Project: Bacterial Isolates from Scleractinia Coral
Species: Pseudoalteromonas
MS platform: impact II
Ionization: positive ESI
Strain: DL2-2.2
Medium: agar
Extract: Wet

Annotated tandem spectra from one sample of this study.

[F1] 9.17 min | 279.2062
279.206; 100.00 C16H27N2O2+ precursor | 233.201; 38.21 C15H25N2+ loss of CH2O2 | 152.143; 32.64 C10H18N+
82.065; 14.47 C5H8N+ | 121.076; 6.59 C7H9N2+ | 164.143; 6.26 C11H18N+
190.147; 2.75
Ion formula C16H27N2O2+; adduct and structure open. Confidence 0.98.

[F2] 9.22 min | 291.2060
291.206; 100.00 C17H27N2O2+ precursor | 178.159; 27.29 C12H20N+ | 245.201; 26.17 C16H25N2+ loss of CH2O2
247.217; 18.09 C16H27N2+ loss of CO2 | 108.081; 10.82 C7H10N+ | 166.159; 6.13 C11H20N+
94.066; 4.89
Ion formula C17H27N2O2+; adduct and structure open. Confidence 0.99.

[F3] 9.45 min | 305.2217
86.096; 100.00 C5H12N+ | 105.070; 92.72 C8H9+ | 122.096; 90.58 C8H12N+
156.138; 65.04 C9H18NO+ | 184.133; 59.42 C10H18NO2+ | 72.081; 16.11 C4H10N+
106.073; 7.90 | 123.099; 7.61 | 87.100; 6.38
79.054; 1.68
Ion formula C18H29N2O2+; adduct and structure open. Class: Carboxylic acids and derivatives. Confidence 1.00.
